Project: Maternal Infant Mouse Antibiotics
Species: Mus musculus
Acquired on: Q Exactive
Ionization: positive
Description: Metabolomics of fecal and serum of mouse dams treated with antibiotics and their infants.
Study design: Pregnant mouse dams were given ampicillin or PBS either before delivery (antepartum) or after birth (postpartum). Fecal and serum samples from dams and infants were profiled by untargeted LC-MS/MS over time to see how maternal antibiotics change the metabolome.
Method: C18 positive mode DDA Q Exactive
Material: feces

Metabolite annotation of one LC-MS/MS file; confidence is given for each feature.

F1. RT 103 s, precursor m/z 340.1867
59.971 ... 4 / 77.929 ... 5 / 93.061 ... 5 / 119.061 ... 30 = C7H7N2+ / 121.076 ... 50 = C7H9N2+ / 126.055 ... 7 = C6H8NO2+ / 147.056 ... 100 = C8H7N2O+ / 148.059 ... 6 / 251.093 ... 6 / 278.151 ... 7 = C14H20N3O3+ (loss of C2H6O2) / 322.176 ... 44 = C16H24N3O4+ (loss of H2O) / 340.188 ... 47 = C16H26N3O5+ (precursor)
Assignment: C16H26N3O5+; most likely C16H25N3O5 as [M+H]+. No structure assigned.

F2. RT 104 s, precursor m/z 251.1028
105.034 ... 3 = C7H5O+ / 122.027 ... 8 / 162.055 ... 3 = C9H8NO2+ (loss of C3H7NO2) / 163.087 ... 5 = C9H11N2O+ (loss of C3H4O3) / 164.038 ... 3 / 175.087 ... 5 = C10H11N2O+ (loss of C2H4O3) / 177.066 ... 4 = C9H9N2O2+ (loss of C3H6O2) / 203.082 ... 5 = C11H11N2O2+ (loss of CH4O2) / 205.097 ... 5 = C11H13N2O2+ (loss of CH2O2) / 206.019 ... 4 / 207.077 ... 31 = C10H11N2O3+ (loss of C2H4O) / 208.035 ... 6 / 208.061 ... 3 = C10H10NO4+ (loss of C2H5N) / 208.081 ... 3 / 221.093 ... 6 = C11H13N2O3+ (loss of CH2O) / 233.092 ... 51 = C12H13N2O3+ (loss of H2O) / 234.096 ... 10 / 251.103 ... 100 = C12H15N2O4+ (precursor)
Assignment: Composition C12H15N2O4+; not identified further.

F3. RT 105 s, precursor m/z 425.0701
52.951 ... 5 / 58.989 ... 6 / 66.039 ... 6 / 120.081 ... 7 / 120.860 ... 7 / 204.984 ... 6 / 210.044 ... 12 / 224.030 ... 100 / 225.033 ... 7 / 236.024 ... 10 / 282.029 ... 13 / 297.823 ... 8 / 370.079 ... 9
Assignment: Unassigned.

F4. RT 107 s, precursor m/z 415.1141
162.055 ... 77 = C9H8NO2+ / 163.059 ... 7 / 208.061 ... 100 = C10H10NO4+ / 209.064 ... 10
Assignment: Composition C20H19N2O8+; not identified further.

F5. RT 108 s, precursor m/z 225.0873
58.066 ... 6 = C3H8N+ / 60.081 ... 4 / 79.054 ... 4 = C6H7+ / 87.044 ... 3 / 91.054 ... 4 / 93.070 ... 14 = C7H9+ / 119.049 ... 2 / 121.065 ... 10 = C8H9O+ / 162.055 ... 100 = C9H8NO2+ (loss of CH5NO2) / 163.059 ... 10 / 165.055 ... 15 = C9H9O3+ (loss of CH4N2O) / 166.058 ... 3 / 178.050 ... 5 = C9H8NO3+ (loss of CH5NO) / 208.061 ... 80 = C10H10NO4+ (loss of NH3) / 209.064 ... 9
Assignment: C10H13N2O4+; most likely C10H9NO4 as [M+NH4]+. No structure assigned.

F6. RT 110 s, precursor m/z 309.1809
87.044 ... 4 = C4H7O2+ / 98.060 ... 5 = C5H8NO+ / 103.062 ... 5 / 107.049 ... 19 = C7H7O+ / 114.055 ... 4 / 116.071 ... 7 = C5H10NO2+ / 125.107 ... 5 = C7H13N2+ / 126.092 ... 23 = C7H12NO+ / 143.118 ... 8 = C7H15N2O+ / 149.060 ... 6 = C9H9O2+ / 206.118 ... 100 = C12H16NO2+ / 207.121 ... 13 / 222.035 ... 3 / 264.018 ... 13 / 282.029 ... 21 / 292.155 ... 45 = C16H22NO4+ (loss of NH3) / 293.158 ... 9 / 309.181 ... 34 = C16H25N2O4+ (precursor)
Assignment: Composition C16H25N2O4+; not identified further.
Possible structures for C16H24N2O4 [M+H]+ (probability): NCCCN(CCCC(=O)O)C(=O)CCc1ccc(O)cc1 (in silico), p=0.14; something else, p=0.86

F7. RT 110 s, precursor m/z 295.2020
70.066 ... 7 = C4H8N+ / 72.081 ... 5 = C4H10N+ / 81.070 ... 5 = C6H9+ / 84.081 ... 5 = C5H10N+ / 88.076 ... 22 = C4H10NO+ / 101.060 ... 5 = C5H9O2+ / 102.091 ... 8 = C5H12NO+ / 107.049 ... 22 = C7H7O+ / 121.065 ... 7 = C8H9O+ / 149.060 ... 6 = C9H9O2+ / 164.038 ... 7 / 206.118 ... 100 = C12H16NO2+ (loss of C4H11NO) / 207.121 ... 18 / 231.113 ... 14 / 251.103 ... 4 / 278.176 ... 55 = C16H24NO3+ (loss of NH3) / 279.179 ... 8 / 295.202 ... 55 = C16H27N2O3+ (precursor)
Assignment: Composition C16H27N2O3+; not identified further.

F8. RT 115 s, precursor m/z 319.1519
60.056 ... 3 / 111.055 ... 3 / 125.096 ... 5 = C8H13O+ / 132.045 ... 3 / 187.087 ... 2 / 231.077 ... 9 = C12H11N2O3+ (loss of C2H8N4) / 233.140 ... 7 = C12H17N4O+ (loss of C2H2N2O2) / 252.024 ... 2 / 259.119 ... 20 = C13H15N4O2+ (loss of CH4N2O) / 260.123 ... 2 / 277.130 ... 100 = C13H17N4O3+ (loss of CH2N2) / 278.134 ... 14 / 284.115 ... 7 = C14H14N5O2+ (loss of H2O + NH3) / 301.141 ... 2 / 302.125 ... 49 = C14H16N5O3+ (loss of NH3) / 303.129 ... 8 / 319.152 ... 80 = C14H19N6O3+ (precursor)
Assignment: Ion formula probably C14H19N6O3+.

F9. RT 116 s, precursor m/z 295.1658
55.055 ... 5 = C4H7+ / 59.050 ... 1 / 83.049 ... 2 = C5H7O+ / 86.097 ... 4 = C5H12N+ / 95.060 ... 2 = C5H7N2+ / 96.044 ... 1 / 101.060 ... 9 = C5H9O2+ / 119.049 ... 1 / 120.045 ... 12 = C7H6NO+ / 132.102 ... 1 / 133.076 ... 3 = C8H9N2+ / 136.076 ... 34 = C8H10NO+ / 137.079 ... 2 / 177.102 ... 2 = C10H13N2O+ / 179.070 ... 1 / 195.113 ... 29 = C10H15N2O2+ / 196.116 ... 2 / 295.166 ... 100 = C15H23N2O4+ (precursor)
Assignment: Composition C15H23N2O4+; not identified further.

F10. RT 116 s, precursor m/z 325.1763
55.055 ... 7 = C4H7+ / 82.065 ... 1 / 83.049 ... 2 = C5H7O+ / 101.060 ... 9 = C5H9O2+ / 107.060 ... 3 = C6H7N2+ / 189.102 ... 4 = C11H13N2O+ / 207.113 ... 47 = C11H15N2O2+ / 208.117 ... 5 / 225.124 ... 6 = C11H17N2O3+ / 325.176 ... 100 = C16H25N2O5+ (precursor)
Assignment: Level 4: C16H24N2O5 | [M+H]+.

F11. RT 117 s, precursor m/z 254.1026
76.040 ... 16 = C2H6NO2+ / 137.060 ... 100 = C8H9O2+ / 138.063 ... 9 / 149.060 ... 3 / 179.071 ... 28 = C10H11O3+ (loss of C2H5NO2) / 180.074 ... 3
Assignment: C12H16NO5+; most likely C12H15NO5 as [M+H]+. No structure assigned. Likely class: Carboxylic acids and derivatives.
Possible structures for C12H15NO5 [M+H]+ (probability): 2-[3-(4-hydroxy-3-methoxyphenyl)propanoylamino]acetic acid, COc1cc(CCC(=O)NCC(=O)O)ccc1O (in silico), p=0.15; something else, p=0.85

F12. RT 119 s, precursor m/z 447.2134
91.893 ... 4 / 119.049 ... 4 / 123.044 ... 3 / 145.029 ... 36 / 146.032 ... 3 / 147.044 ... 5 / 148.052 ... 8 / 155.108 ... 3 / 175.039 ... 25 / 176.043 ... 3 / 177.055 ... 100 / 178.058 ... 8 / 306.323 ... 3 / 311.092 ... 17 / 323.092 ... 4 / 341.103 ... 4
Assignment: No annotation.

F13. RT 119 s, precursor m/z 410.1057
61.011 ... 15 = C2H5S+ / 76.040 ... 7 = C2H6NO2+ / 84.045 ... 9 = C4H6NO+ / 88.022 ... 73 = C3H6NS+ / 92.983 ... 3 / 130.050 ... 100 = C5H8NO3+ / 131.053 ... 5 / 136.025 ... 10 / 172.061 ... 27 = C7H10NO4+ / 174.022 ... 6 = C6H8NO3S+ / 191.049 ... 40 / 239.052 ... 5 = C7H15N2O3S2+ / 241.064 ... 3 / 259.075 ... 13 = C10H15N2O4S+ / 287.070 ... 5 = C11H15N2O5S+ / 307.079 ... 15 = C11H19N2O4S2+ / 308.082 ... 3 / 335.074 ... 6 = C12H19N2O5S2+ (loss of C2H5NO2)
Assignment: C14H24N3O7S2+; most likely C14H23N3O7S2 as [M+H]+. No structure assigned.
Possible structures for C14H23N3O7S2 [M+H]+ (probability): CSCSCC(NC(=O)CCC(NC(C)=O)C(=O)O)C(=O)NCC(=O)O (in silico), p=0.21; CSCSCC(NC(=O)C(CCC(=O)O)NC(C)=O)C(=O)NCC(=O)O, p=0.08; something else, p=0.71

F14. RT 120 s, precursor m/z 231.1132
56.050 ... 2 = C3H6N+ / 74.024 ... 6 = C2H4NO2+ / 130.065 ... 18 = C9H8N+ indolylmethyl (quinolinium) / 144.081 ... 15 = C10H10N+ (loss of C3H5NO2) / 146.060 ... 12 = C9H8NO+ (loss of C4H7NO) / 154.065 ... 5 = C11H8N+ (loss of C2H7NO2) / 158.097 ... 100 = C11H12N+ (loss of C2H3NO2) / 159.100 ... 13 / 168.081 ... 19 = C12H10N+ (loss of CH5NO2) / 170.097 ... 3 = C12H12N+ (loss of CH3NO2) / 185.108 ... 2 = C12H13N2+ (loss of CH2O2) / 188.071 ... 27 = C11H10NO2+ (loss of C2H5N) / 189.074 ... 3 / 196.076 ... 3 = C13H10NO+ (loss of H2O + NH3) / 208.955 ... 3 / 214.086 ... 48 = C13H12NO2+ (loss of NH3) / 215.090 ... 7 / 231.113 ... 35 = C13H15N2O2+ (precursor)
Assignment: Putatively Tetrahydroharman-3-carboxylic acid (C13H14N2O2, [M+H]+): CC1NC(C(=O)O)Cc2c1[nH]c1ccccc21 Stereochemistry is not determined.

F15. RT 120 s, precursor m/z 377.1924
74.060 ... 82 = C3H8NO+ / 86.097 ... 9 = C5H12N+ / 99.044 ... 11 = C5H7O2+ / 117.055 ... 28 = C5H9O3+ / 130.050 ... 6 = C5H8NO3+ / 185.081 ... 8 = C9H13O4+ / 188.092 ... 21 = C8H14NO4+ / 200.092 ... 19 = C9H14NO4+ / 202.107 ... 9 = C9H16NO4+ / 218.103 ... 100 = C9H16NO5+ / 219.106 ... 8 / 228.087 ... 8 = C10H14NO5+ / 233.150 ... 11 = C10H21N2O4+ / 245.113 ... 7 = C10H17N2O5+ / 313.176 ... 8 = C15H25N2O5+ (loss of CH2O2 + H2O) / 331.187 ... 10 = C15H27N2O6+ (loss of CH2O2) / 359.182 ... 10 = C16H27N2O7+ (loss of H2O) / 377.192 ... 38 = C16H29N2O8+ (precursor)
Assignment: C16H29N2O8+; most likely C16H28N2O8 as [M+H]+. No structure assigned.

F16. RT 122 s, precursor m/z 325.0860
86.097 ... 10 = C5H12N+ / 113.071 ... 2 / 122.027 ... 10 = C3H8NO2S+ / 134.060 ... 29 = C8H8NO+ / 135.063 ... 2 / 161.096 ... 2 / 162.055 ... 100 = C9H8NO2+ / 163.059 ... 9 / 186.113 ... 6 / 189.091 ... 3 / 207.102 ... 4
Assignment: C14H17N2O5S+; most likely C14H16N2O5S as [M+H]+. No structure assigned. Likely class: Carboxylic acids and derivatives.

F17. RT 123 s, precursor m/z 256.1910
55.055 ... 1 = C4H7+ / 59.050 ... 1 = C3H7O+ / 69.070 ... 2 = C5H9+ / 87.936 ... 1 / 89.060 ... 2 / 94.065 ... 1 = C6H8N+ / 98.097 ... 1 = C6H12N+ / 105.034 ... 3 = C7H5O+ / 105.070 ... 1 = C8H9+ / 133.086 ... 1 / 135.080 ... 1 = C9H11O+ / 149.060 ... 8 / 163.076 ... 3 / 164.899 ... 1 / 220.170 ... 4 = C14H22NO+ (loss of 2 H2O) / 238.180 ... 11 = C14H24NO2+ (loss of H2O) / 239.184 ... 2 / 256.191 ... 100 = C14H26NO3+ (precursor)
Assignment: C14H26NO3+; most likely C14H25NO3 as [M+H]+. No structure assigned.

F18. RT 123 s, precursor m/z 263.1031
70.065 ... 7 = C4H8N+ / 116.071 ... 44 = C5H10NO2+ / 117.074 ... 3 / 120.081 ... 42 = C8H10N+ / 121.084 ... 3 / 130.065 ... 11 = C9H8N+ / 157.076 ... 100 = C10H9N2+ / 158.060 ... 16 = C10H8NO+ / 158.079 ... 10 / 175.087 ... 49 = C10H11N2O+ (loss of C3H4O3) / 176.090 ... 4 / 203.082 ... 23 = C11H11N2O2+ (loss of C2H4O2) / 204.085 ... 2 / 217.097 ... 5 = C12H13N2O2+ (loss of CH2O2) / 221.092 ... 22 = C11H13N2O3+ (loss of C2H2O) / 222.096 ... 3 / 245.092 ... 12 = C13H13N2O3+ (loss of H2O) / 263.103 ... 6 = C13H15N2O4+ (precursor)
Assignment: Composition C13H15N2O4+; not identified further.
Possible structures for C13H14N2O4 [M+H]+ (probability): CC(=O)N1C(C(=O)O)CC2(O)c3ccccc3NC12, p=0.16; something else, p=0.84

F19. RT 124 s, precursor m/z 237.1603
55.055 ... 4 = C4H7+ / 59.050 ... 18 = C3H7O+ / 87.044 ... 5 = C4H7O2+ / 90.977 ... 7 / 101.060 ... 5 = C5H9O2+ / 105.034 ... 50 = C7H5O+ / 107.060 ... 3 = C6H7N2+ / 121.065 ... 19 = C8H9O+ / 136.112 ... 15 = C9H14N+ / 139.123 ... 3 = C8H15N2+ (loss of C5H6O2) / 149.060 ... 33 = C9H9O2+ (loss of C4H12N2) / 163.076 ... 35 = C10H11O2+ (loss of C3H10N2) / 175.123 ... 16 = C11H15N2+ (loss of C2H6O2) / 194.118 ... 4 = C11H16NO2+ (loss of C2H5N) / 220.097 ... 6 / 220.134 ... 3 = C13H18NO2+ (loss of NH3) / 221.129 ... 68 = C12H17N2O2+ (loss of CH4) / 237.160 ... 100 = C13H21N2O2+ (precursor)
Assignment: Composition C13H21N2O2+; not identified further.

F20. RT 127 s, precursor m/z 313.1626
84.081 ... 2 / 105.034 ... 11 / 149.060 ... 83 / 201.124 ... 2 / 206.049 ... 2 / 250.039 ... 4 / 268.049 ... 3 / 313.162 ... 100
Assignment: No annotation.

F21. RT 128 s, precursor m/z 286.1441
55.055 ... 13 = C4H7+ / 59.050 ... 3 = C3H7O+ / 67.055 ... 3 = C5H7+ / 83.049 ... 5 = C5H7O+ / 85.065 ... 3 = C5H9O+ / 101.060 ... 31 = C5H9O2+ / 105.070 ... 3 = C8H9+ / 108.081 ... 6 = C7H10N+ / 114.055 ... 4 = C5H8NO2+ / 120.983 ... 3 / 128.071 ... 7 = C6H10NO2+ / 132.011 ... 5 / 168.102 ... 13 = C9H14NO2+ / 186.091 ... 41 = C12H12NO+ / 187.095 ... 6 / 191.106 ... 3 = C12H15O2+ (loss of C5H5NO) / 251.095 ... 3 / 286.144 ... 100 = C17H20NO3+ (precursor)
Assignment: Composition C17H20NO3+; not identified further.

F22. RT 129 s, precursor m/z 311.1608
55.055 ... 4 = C4H7+ / 83.049 ... 1 = C5H7O+ / 84.081 ... 1 = C5H10N+ / 101.060 ... 6 = C5H9O2+ / 105.070 ... 1 = C8H9+ / 111.055 ... 1 = C5H7N2O+ / 112.039 ... 1 = C5H6NO2+ / 133.101 ... 2 = C10H13+ / 147.117 ... 1 = C11H15+ / 149.071 ... 1 = C8H9N2O+ / 175.112 ... 1 = C12H15O+ / 193.097 ... 8 = C10H13N2O2+ / 193.122 ... 1 = C12H17O2+ / 194.101 ... 1 / 211.108 ... 11 = C10H15N2O3+ / 212.111 ... 1 / 293.150 ... 4 = C15H21N2O4+ (loss of H2O) / 311.161 ... 100 = C15H23N2O5+ (precursor)
Assignment: Ion formula probably C15H23N2O5+.
Possible structures for C15H22N2O5 [M+H]+ (probability): 5-[[3-(4-carboxybutoxy)-2-pyridinyl]amino]pentanoic acid, O=C(O)CCCCNc1ncccc1OCCCCC(=O)O, p=0.31; O=C(O)CCCCN(CCCCC(=O)O)c1ncccc1O (in silico), p=0.03; something else, p=0.66

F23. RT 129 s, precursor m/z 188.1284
71.049 ... 13 = C4H7O+ / 93.070 ... 9 = C7H9+ (loss of C2H9NO3) / 95.086 ... 11 = C7H11+ (loss of C2H7NO3) / 107.086 ... 8 = C8H11+ (loss of CH7NO3) / 109.101 ... 7 = C8H13+ (loss of CH5NO3) / 110.060 ... 8 = C6H8NO+ (loss of C3H10O2) / 110.097 ... 34 = C7H12N+ (loss of C2H6O3) / 111.081 ... 12 = C7H11O+ (loss of C2H7NO2) / 125.096 ... 10 = C8H13O+ (loss of CH5NO2) / 135.081 ... 7 = C9H11O+ (loss of 2 H2O + NH3) / 138.092 ... 100 = C8H12NO+ (loss of CH6O2) / 139.095 ... 8 / 140.107 ... 11 = C8H14NO+ (loss of CH4O2) / 153.091 ... 23 = C9H13O2+ (loss of H2O + NH3) / 156.102 ... 36 = C8H14NO2+ (loss of CH4O) / 170.118 ... 52 = C9H16NO2+ (loss of H2O) / 171.102 ... 6 = C9H15O3+ (loss of NH3) / 171.121 ... 6
Assignment: C9H18NO3+; most likely C9H17NO3 as [M+H]+. No structure assigned.

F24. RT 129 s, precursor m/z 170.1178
55.055 ... 60 = C4H7+ / 71.050 ... 46 = C4H7O+ (loss of C5H9NO) / 81.070 ... 36 = C6H9+ (loss of C3H7NO2) / 83.086 ... 100 = C6H11+ (loss of C3H5NO2) / 88.953 ... 33 / 93.070 ... 58 = C7H9+ (loss of C2H7NO2) / 95.086 ... 32 = C7H11+ (loss of C2H5NO2) / 97.065 ... 51 = C6H9O+ (loss of C3H7NO) / 100.112 ... 72 = C6H14N+ (loss of C3H2O2) / 107.086 ... 77 = C8H11+ (loss of CH5NO2) / 109.065 ... 64 = C7H9O+ (loss of C2H7NO) / 111.044 ... 34 = C6H7O2+ (loss of C3H9N) / 111.081 ... 94 = C7H11O+ (loss of C2H5NO) / 125.096 ... 62 = C8H13O+ (loss of CH3NO) / 135.081 ... 42 = C9H11O+ (loss of H2O + NH3) / 138.092 ... 55 = C8H12NO+ (loss of CH4O) / 153.091 ... 48 = C9H13O2+ (loss of NH3) / 170.118 ... 37 = C9H16NO2+ (precursor)
Assignment: Composition C9H16NO2+; not identified further. Co-elutes with F23, which gives this ion as a fragment: possibly formed in the source.

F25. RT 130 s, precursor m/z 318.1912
60.081 ... 20 = C3H10N+ / 69.070 ... 16 = C5H9+ / 72.081 ... 26 = C4H10N+ / 81.070 ... 22 = C6H9+ / 83.086 ... 24 = C6H11+ / 85.029 ... 75 = C4H5O2+ / 86.097 ... 24 = C5H12N+ / 111.081 ... 18 = C7H11O+ / 125.096 ... 21 = C8H13O+ / 132.102 ... 16 = C6H14NO2+ / 139.075 ... 18 = C8H11O2+ / 157.086 ... 34 = C8H13O3+ / 159.113 ... 17 / 175.097 ... 42 = C8H15O4+ / 184.097 ... 19 = C9H14NO3+ / 187.108 ... 18 / 220.052 ... 15 / 318.192 ... 100 = C15H28NO6+ (precursor)
Assignment: [M+H]+ of CAR 8:1;O2, C15H27NO6 (rule-based lipid annotation).

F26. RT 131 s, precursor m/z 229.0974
67.055 ... 10 = C5H7+ / 105.070 ... 11 = C8H9+ / 109.065 ... 5 = C7H9O+ / 109.101 ... 68 / 130.065 ... 14 = C9H8N+ (loss of C4H5NO2) / 137.096 ... 7 / 144.081 ... 6 = C10H10N+ (loss of C3H3NO2) / 146.060 ... 13 = C9H8NO+ (loss of C4H5NO) / 149.060 ... 12 = C9H9O2+ (loss of C4H4N2) / 153.091 ... 6 / 154.065 ... 9 = C11H8N+ (loss of C2H5NO2) / 158.097 ... 100 = C11H12N+ (loss of C2HNO2) / 168.081 ... 16 = C12H10N+ (loss of CH3NO2) / 183.092 ... 62 = C12H11N2+ (loss of CH2O2) / 184.095 ... 9 / 188.071 ... 32 = C11H10NO2+ (loss of C2H3N) / 214.086 ... 35 / 229.097 ... 87 = C13H13N2O2+ (precursor)
Assignment: Composition C13H13N2O2+; not identified further.

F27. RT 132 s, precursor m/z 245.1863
67.055 ... 4 = C5H7+ / 72.081 ... 12 = C4H10N+ / 81.070 ... 5 = C6H9+ / 86.097 ... 100 = C5H12N+ / 87.100 ... 5 / 95.086 ... 5 = C7H11+ / 109.065 ... 6 = C7H9O+ / 119.086 ... 4 / 124.087 ... 6 / 132.102 ... 6 = C6H14NO2+ / 133.101 ... 4 / 147.117 ... 5 = C11H15+ (loss of CH10N2O3) / 151.112 ... 5 = C10H15O+ (loss of C2H10N2O2) / 156.138 ... 5 = C9H18NO+ (loss of C3H7NO2) / 183.102 ... 6 / 184.133 ... 11 = C10H18NO2+ (loss of C2H7NO) / 193.122 ... 7 / 245.186 ... 5 = C12H25N2O3+ (precursor)
Assignment: C12H25N2O3+; most likely C12H24N2O3 as [M+H]+. No structure assigned. Likely class: Carboxylic acids and derivatives.
Possible structures for C12H24N2O3 [M+H]+ (probability): H-Leu-Ile-OH, CCC(C)C(NC(=O)C(N)CC(C)C)C(=O)O, p=0.07; Leucylleucine, CC(C)CC(N)C(=O)NC(CC(C)C)C(=O)O, p=0.03; something else, p=0.90

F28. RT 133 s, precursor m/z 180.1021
55.055 ... 24 = C4H7+ / 69.045 ... 11 / 80.050 ... 79 = C5H6N+ / 83.049 ... 17 = C5H7O+ (loss of C5H7NO) / 93.070 ... 10 = C7H9+ (loss of C3H5NO2) / 101.060 ... 44 = C5H9O2+ (loss of C5H5N) / 105.034 ... 48 = C7H5O+ (loss of C3H9NO) / 111.968 ... 62 / 112.967 ... 20 / 121.065 ... 17 = C8H9O+ (loss of C2H5NO) / 123.044 ... 14 = C7H7O2+ (loss of C3H7N) / 123.081 ... 17 = C8H11O+ (loss of C2H3NO) / 129.979 ... 17 / 137.060 ... 12 = C8H9O2+ (loss of C2H5N) / 139.963 ... 19 / 150.091 ... 10 = C9H12NO+ (loss of CH2O) / 157.974 ... 12 / 180.102 ... 100 = C10H14NO2+ (precursor)
Assignment: Composition C10H14NO2+; not identified further. May be an in-source fragment.

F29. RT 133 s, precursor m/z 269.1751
81.070 ... 36 = C6H9+ / 93.070 ... 23 = C7H9+ / 95.086 ... 24 = C7H11+ / 107.086 ... 26 = C8H11+ / 121.102 ... 17 = C9H13+ / 133.101 ... 39 = C10H13+ / 135.081 ... 36 = C9H11O+ / 151.112 ... 23 = C10H15O+ / 173.133 ... 27 = C13H17+ (loss of C2H8O4) / 175.112 ... 19 = C12H15O+ (loss of C3H10O3) / 179.107 ... 37 = C11H15O2+ (loss of C4H10O2) / 191.143 ... 34 = C13H19O+ (loss of C2H6O3) / 193.123 ... 26 = C12H17O2+ (loss of C3H8O2) / 205.159 ... 25 = C14H21O+ (loss of CH2O2 + H2O) / 215.143 ... 25 = C15H19O+ (loss of 3 H2O) / 233.154 ... 58 = C15H21O2+ (loss of 2 H2O) / 251.164 ... 46 = C15H23O3+ (loss of H2O) / 269.175 ... 100 = C15H25O4+ (precursor)
Assignment: C15H25O4+; most likely C15H24O4 as [M+H]+. No structure assigned.
Possible structures for C15H24O4 [M+H]+ (probability): Deoxydihydro-artemisinin, CC1CCC2C(C)C(O)OC3OC4(C)CCC1C32O4, p=0.10; CC1CCC2C(C)COC3OC4(C)CCC1C32OO4, p=0.03; something else, p=0.87
